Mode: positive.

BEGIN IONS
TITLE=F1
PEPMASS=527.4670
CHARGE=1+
55.055 72 C4H7+
57.071 40 C4H9+
67.055 56 C5H7+
69.071 99 C5H9+
71.086 25 C5H11+
79.055 29 C6H7+
81.070 100 C6H9+
83.086 81 C6H11+
93.070 47 C7H9+
95.086 68 C7H11+
97.101 51 C7H13+
107.086 35 C8H11+
109.102 33 C8H13+
121.101 35 C9H13+
123.117 22 C9H15+
135.117 33 C10H15+
149.133 24 C11H17+
219.211 24 C16H27+
237.221 81 C16H29O+
255.231 22 C16H31O2+
473.435 22 C32H57O2+ loss of 3 H2O
491.446 44 C32H59O3+ loss of 2 H2O
END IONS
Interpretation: Likely formula C32H62O5 ([M+H]+, ion C32H63O5+). Confidence 0.88. Collision energy 27.5.
Possible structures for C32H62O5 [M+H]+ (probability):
0.31 16-(16-hydroxyhexadecanoyloxy)hexadecanoic acid, O=C(O)CCCCCCCCCCCCCCCOC(=O)CCCCCCCCCCCCCCCO
0.05 16-hydroxyhexadecanoyl 16-hydroxyhexadecanoate, O=C(CCCCCCCCCCCCCCCO)OC(=O)CCCCCCCCCCCCCCCO
0.64 something else

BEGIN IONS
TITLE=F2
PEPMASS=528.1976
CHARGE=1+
124.076 52 C7H10NO+
126.091 30 C7H12NO+
192.102 26 C11H14NO2+
199.087 19 C12H11N2O+
201.065 21 C11H9N2O2+
245.091 18 C13H13N2O3+
255.076 20 C14H11N2O3+
257.092 100 C14H13N2O3+
273.086 32 C14H13N2O4+
283.071 32 C15H11N2O4+
285.086 46 C15H13N2O4+
287.102 49 C15H15N2O4+
301.082 31 C15H13N2O5+
315.097 19 C16H15N2O5+
329.076 20 C16H13N2O6+
351.132 20 C17H21NO7+•
450.167 17 C24H24N3O6+ loss of C2H6O3
452.181 44 C24H26N3O6+ loss of C2H4O3
454.198 30 C24H28N3O6+ loss of C2H2O3
482.193 19 C25H28N3O7+ loss of CH2O2
496.170 69 C25H26N3O8+ loss of CH4O
510.187 16 C26H28N3O8+ loss of H2O
END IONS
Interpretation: Likely formula C26H29N3O9 ([M+H]+, ion C26H30N3O9+). Confidence 0.92. Collision energy 27.5.

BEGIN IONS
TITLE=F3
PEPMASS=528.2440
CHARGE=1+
85.029 4 C4H5O2+
103.054 4 C8H7+
107.049 4 C7H7O+
131.049 13 C9H7O+
137.060 27 C8H9O2+
161.060 4 C10H9O2+
161.096 5 C11H13O+
163.075 100 C10H11O2+
189.091 16 C12H13O2+
207.101 14 C12H15O3+
END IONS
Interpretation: Likely formula C25H34O11 ([M+NH4]+, ion C25H38NO11+). Confidence 0.99. Collision energy 27.5.

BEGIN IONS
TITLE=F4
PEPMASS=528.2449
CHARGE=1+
85.029 6 C4H5O2+
103.055 5 C8H7+
131.049 21 C9H7O+
137.060 33 C8H9O2+
161.096 7 C11H13O+
163.075 100 C10H11O2+
189.091 17 C12H13O2+
207.101 14 C12H15O3+
331.153 5
528.250 5 C25H38NO11+ precursor
END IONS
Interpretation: Ion formula C25H38NO11+; adduct and structure open. Confidence 1.00. Collision energy 27.5.

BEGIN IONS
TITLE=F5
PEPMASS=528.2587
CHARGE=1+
91.055 20 C7H7+
103.055 55 C8H7+
105.070 18 C8H9+
131.049 41 C9H7O+
137.060 100 C8H9O2+
143.085 34 C11H11+
145.065 24 C10H9O+
151.075 34 C9H11O2+
163.075 51 C10H11O2+
165.091 26 C10H13O2+
171.080 32 C12H11O+
175.075 66 C11H11O2+
179.070 70 C10H11O3+
188.083 22 C12H12O2+•
189.091 19 C12H13O2+
193.086 18 C11H13O3+
203.106 85 C13H15O2+
207.101 17
299.127 40 C18H19O4+
327.159 26 C20H23O4+
369.169 71 C22H25O5+
493.221 58 C29H33O7+ loss of H2O + NH3
END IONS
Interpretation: Likely formula C29H34O8 ([M+NH4]+, ion C29H38NO8+). Confidence 0.99. Collision energy 27.5.

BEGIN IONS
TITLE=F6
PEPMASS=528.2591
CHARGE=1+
91.055 28 C7H7+
103.054 45 C8H7+
105.070 28 C8H9+
107.049 17 C7H7O+
117.070 18 C9H9+
131.049 48 C9H7O+
133.065 16 C9H9O+
137.060 100 C8H9O2+
143.085 29 C11H11+
145.065 23 C10H9O+
151.075 35 C9H11O2+
163.075 54 C10H11O2+
165.091 28 C10H13O2+
171.080 28 C12H11O+
175.075 65 C11H11O2+
179.070 58 C10H11O3+
188.083 20 C12H12O2+•
203.106 71 C13H15O2+
299.127 45 C18H19O4+
327.159 24 C20H23O4+
369.169 66 C22H25O5+
493.220 50
END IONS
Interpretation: Likely formula C29H34O8 ([M+NH4]+, ion C29H38NO8+). Confidence 0.99. Collision energy 27.5.

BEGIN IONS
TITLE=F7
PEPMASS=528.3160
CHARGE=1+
67.055 59 C5H7+
79.055 86 C6H7+
81.034 73 C5H5O+
81.070 77 C6H9+
83.086 37 C6H11+
85.029 46 C4H5O2+
91.055 56 C7H7+
93.070 79 C7H9+
95.049 40 C6H7O+
95.086 87 C7H11+
105.070 71 C8H9+
107.086 56 C8H11+
119.086 42 C9H11+
135.117 87 C10H15+
145.101 60 C11H13+
163.111 100 C11H15O+
193.122 43 C12H17O2+
211.133 49 C12H19O3+
227.127 85 C12H19O4+
283.153 70 C15H23O5+
285.169 93 C15H25O5+
493.279 97 C27H41O8+ loss of H2O + NH3
END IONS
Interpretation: Likely formula C27H42O9 ([M+NH4]+, ion C27H46NO9+). Confidence 0.92. Collision energy 27.5.

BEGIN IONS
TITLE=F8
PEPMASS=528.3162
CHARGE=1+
55.055 54 C4H7+
57.034 44 C3H5O+
67.055 49 C5H7+
79.055 65 C6H7+
81.034 100 C5H5O+
81.070 68 C6H9+
83.050 45 C5H7O+
83.086 52 C6H11+
85.029 43 C4H5O2+
91.055 61 C7H7+
93.070 62 C7H9+
95.049 49 C6H7O+
95.086 26 C7H11+
105.070 56 C8H9+
107.086 27 C8H11+
119.086 36 C9H11+
163.111 34 C11H15O+
193.122 48 C12H17O2+
211.133 65 C12H19O3+
283.153 97 C15H23O5+
285.169 49 C15H25O5+
493.279 94 C27H41O8+ loss of H2O + NH3
END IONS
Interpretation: Likely formula C27H42O9 ([M+NH4]+, ion C27H46NO9+). Confidence 0.93. Collision energy 27.5.

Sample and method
Study organism: Cycas revoluta
Instrument: Q Exactive
Title: Reference metabolome of Cycas revoluta, several tissues, redundant spectra removed
